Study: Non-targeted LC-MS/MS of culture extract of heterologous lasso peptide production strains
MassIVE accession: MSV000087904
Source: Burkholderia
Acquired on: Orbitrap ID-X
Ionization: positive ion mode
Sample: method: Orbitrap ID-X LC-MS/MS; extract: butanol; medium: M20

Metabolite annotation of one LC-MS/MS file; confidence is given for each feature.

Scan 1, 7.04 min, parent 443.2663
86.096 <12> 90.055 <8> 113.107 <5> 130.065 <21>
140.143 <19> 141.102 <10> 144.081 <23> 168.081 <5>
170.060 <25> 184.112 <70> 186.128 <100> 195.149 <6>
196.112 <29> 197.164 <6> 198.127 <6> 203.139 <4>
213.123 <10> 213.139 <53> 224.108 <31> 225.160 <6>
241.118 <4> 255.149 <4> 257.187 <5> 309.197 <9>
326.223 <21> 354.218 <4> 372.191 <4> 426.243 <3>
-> Main product ions: 186.128 C13H16N+, 184.112 C13H14N+. C24H35N4O4+; most likely C24H34N4O4 as [M+H]+. No structure assigned.

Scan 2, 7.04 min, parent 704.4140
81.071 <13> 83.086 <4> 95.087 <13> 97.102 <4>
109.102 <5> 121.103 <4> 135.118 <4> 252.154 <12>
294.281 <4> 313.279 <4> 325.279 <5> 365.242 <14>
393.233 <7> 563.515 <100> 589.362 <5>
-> Unknown.

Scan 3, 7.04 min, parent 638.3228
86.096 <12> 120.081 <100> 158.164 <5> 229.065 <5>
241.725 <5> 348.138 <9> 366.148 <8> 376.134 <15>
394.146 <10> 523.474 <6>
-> C30H48N5O8S+; most likely C30H47N5O8S as [M+H]+. No structure assigned. Class: Polypeptides.

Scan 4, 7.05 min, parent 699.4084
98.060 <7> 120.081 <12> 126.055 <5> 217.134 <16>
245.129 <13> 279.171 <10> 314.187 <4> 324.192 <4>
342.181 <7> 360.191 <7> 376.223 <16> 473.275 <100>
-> Fragment formulas: 473.275 C25H37N4O5+, 376.223 C20H30N3O4+, 217.134 C13H17N2O+. C36H55N6O8+; most likely C36H54N6O8 as [M+H]+. No structure assigned. Class: Polypeptides.

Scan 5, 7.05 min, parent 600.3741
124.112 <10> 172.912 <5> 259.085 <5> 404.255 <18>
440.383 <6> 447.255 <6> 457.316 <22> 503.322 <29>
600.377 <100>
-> C30H51N5NaO6+; most likely C30H51N5O6 as [M+Na]+. No structure assigned. Class: Polypeptides. Another ion of the same compound would help confirm this.

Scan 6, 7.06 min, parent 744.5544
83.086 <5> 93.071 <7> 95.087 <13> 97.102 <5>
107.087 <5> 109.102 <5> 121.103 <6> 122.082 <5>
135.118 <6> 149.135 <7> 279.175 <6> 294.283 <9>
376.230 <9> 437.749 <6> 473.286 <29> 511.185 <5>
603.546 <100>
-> Main product ions: 603.546 C36H76O4P+, 279.175 C20H23O+, 93.071 C7H9+, 83.086 C6H11+. C41H79NO8P+; most likely C41H75O8P as [M+NH4]+. No structure assigned. Class: Glycerophospholipids.

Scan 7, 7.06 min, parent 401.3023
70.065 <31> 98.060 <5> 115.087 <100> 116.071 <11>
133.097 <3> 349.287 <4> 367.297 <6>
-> Assigned ions: 116.071 C5H10NO2+, 115.087 C5H11N2O+, 98.060 C5H8NO+, 70.065 C4H8N+. C21H41N2O5+; most likely C21H40N2O5 as [M+H]+. No structure assigned.

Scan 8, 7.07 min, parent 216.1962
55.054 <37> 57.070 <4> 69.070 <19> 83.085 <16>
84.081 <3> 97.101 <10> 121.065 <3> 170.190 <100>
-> C12H26NO2+; most likely C12H25NO2 as [M+H]+. No structure assigned. Class: Carboxylic acids and derivatives.
Chance of each structure for C12H25NO2 [M+H]+: 2-aminododecanoic acid, CCCCCCCCCCC(N)C(=O)O (0.46) | CC(C)CCCCCCCC(N)C(=O)O (in silico) (0.08) | none of these (0.46)

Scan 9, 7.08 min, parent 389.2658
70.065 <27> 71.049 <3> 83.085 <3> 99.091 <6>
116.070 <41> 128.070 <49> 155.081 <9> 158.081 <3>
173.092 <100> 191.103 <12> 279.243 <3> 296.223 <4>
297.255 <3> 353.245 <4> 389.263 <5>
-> C19H37N2O6+; most likely C19H36N2O6 as [M+H]+. No structure assigned. Class: Carboxylic acids and derivatives.

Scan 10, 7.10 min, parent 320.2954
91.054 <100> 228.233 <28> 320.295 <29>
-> Assigned ions: 228.233 C14H30NO+, 91.054 C7H7+. Ion formula C21H38NO+; adduct and structure open. Class: Benzene and substituted derivatives.
Chance of each structure for C21H38NO [M]+: benzyl-(2-hydroxydodecyl)-dimethylazanium, CCCCCCCCCCC(O)C[N+](C)(C)Cc1ccccc1 (0.18) | benzyl-(12-hydroxydodecyl)-dimethylazanium, C[N+](C)(CCCCCCCCCCCCO)Cc1ccccc1 (0.12) | benzyl-(11-hydroxydodecyl)-dimethylazanium, CC(O)CCCCCCCCCC[N+](C)(C)Cc1ccccc1 (0.05) | none of these (0.65)

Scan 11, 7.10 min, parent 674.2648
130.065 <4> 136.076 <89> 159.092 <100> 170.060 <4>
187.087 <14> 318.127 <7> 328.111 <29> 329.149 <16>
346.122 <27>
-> Ion formula C35H40N5O7S+; adduct and structure open. Class: Polypeptides.

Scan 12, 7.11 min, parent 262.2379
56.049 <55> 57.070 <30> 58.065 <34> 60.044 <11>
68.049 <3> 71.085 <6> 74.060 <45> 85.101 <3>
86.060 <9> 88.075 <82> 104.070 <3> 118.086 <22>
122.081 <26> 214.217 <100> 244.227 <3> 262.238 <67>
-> Ion formula C14H32NO3+; adduct and structure open.

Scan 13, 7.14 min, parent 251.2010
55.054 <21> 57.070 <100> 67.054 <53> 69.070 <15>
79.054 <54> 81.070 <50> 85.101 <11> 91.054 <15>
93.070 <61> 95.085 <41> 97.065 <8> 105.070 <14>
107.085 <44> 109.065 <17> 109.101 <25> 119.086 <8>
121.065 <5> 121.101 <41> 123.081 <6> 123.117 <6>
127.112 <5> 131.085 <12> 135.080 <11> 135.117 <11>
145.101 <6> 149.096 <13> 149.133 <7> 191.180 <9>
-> Ion formula C16H27O2+; adduct and structure open. Class: Fatty Acyls.

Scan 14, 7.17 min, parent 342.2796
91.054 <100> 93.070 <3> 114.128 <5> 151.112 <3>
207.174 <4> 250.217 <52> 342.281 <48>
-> Ion formula C23H36NO+; adduct and structure open.

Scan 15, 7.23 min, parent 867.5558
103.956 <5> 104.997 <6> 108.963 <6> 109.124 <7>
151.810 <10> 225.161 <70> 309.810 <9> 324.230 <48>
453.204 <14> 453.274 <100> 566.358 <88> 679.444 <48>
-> Unknown.

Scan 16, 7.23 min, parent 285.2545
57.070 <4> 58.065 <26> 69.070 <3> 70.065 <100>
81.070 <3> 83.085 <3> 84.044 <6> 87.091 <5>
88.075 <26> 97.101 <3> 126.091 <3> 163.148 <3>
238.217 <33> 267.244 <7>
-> Level 3: related to FA 12:1 amide of ornithine, with -CO (-27.9949 Da). Ion C16H33N2O2+, neutral C16H32N2O2. The scaffold is a hypothesis.

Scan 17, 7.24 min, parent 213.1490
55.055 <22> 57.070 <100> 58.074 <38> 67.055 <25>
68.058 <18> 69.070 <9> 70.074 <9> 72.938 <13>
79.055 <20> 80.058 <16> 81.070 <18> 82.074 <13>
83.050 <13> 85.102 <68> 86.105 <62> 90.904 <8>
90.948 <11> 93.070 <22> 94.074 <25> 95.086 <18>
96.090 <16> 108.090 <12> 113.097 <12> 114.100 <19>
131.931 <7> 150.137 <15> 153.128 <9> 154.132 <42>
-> Ion formula C12H21O3+; adduct and structure open.

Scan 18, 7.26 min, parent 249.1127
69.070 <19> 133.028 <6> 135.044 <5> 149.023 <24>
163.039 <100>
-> C14H17O4+; most likely C14H16O4 as [M+H]+. No structure assigned. Class: Benzene and substituted derivatives.
Chance of each structure for C14H16O4 [M+H]+: C=C(C)CCOC(=O)c1ccccc1C(=O)OC (0.09) | C=CCCCOC(=O)c1ccccc1C(=O)OC (in silico) (0.04) | none of these (0.87)

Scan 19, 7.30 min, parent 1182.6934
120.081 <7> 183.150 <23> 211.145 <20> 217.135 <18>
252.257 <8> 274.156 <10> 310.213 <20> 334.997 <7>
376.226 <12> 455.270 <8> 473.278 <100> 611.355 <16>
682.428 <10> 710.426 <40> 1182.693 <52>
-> No confident match or formula.

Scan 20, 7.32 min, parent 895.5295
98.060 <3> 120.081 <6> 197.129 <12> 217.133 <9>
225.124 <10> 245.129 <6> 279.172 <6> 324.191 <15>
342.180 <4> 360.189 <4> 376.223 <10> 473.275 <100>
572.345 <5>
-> Unknown.

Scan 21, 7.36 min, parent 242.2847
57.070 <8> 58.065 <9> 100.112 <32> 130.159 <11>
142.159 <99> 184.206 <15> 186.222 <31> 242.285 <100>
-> Putatively Tetrabutylammonium (C16H36N, [M]+): CCCC[N+](CCCC)(CCCC)CCCC. Compound class: Organic nitrogen compounds > Organonitrogen compounds.

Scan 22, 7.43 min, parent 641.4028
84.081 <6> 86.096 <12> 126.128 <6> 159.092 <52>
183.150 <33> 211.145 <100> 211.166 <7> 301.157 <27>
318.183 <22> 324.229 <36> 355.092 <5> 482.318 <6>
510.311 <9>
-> C34H53N6O6+; most likely C34H52N6O6 as [M+H]+. No structure assigned. Class: Polypeptides.
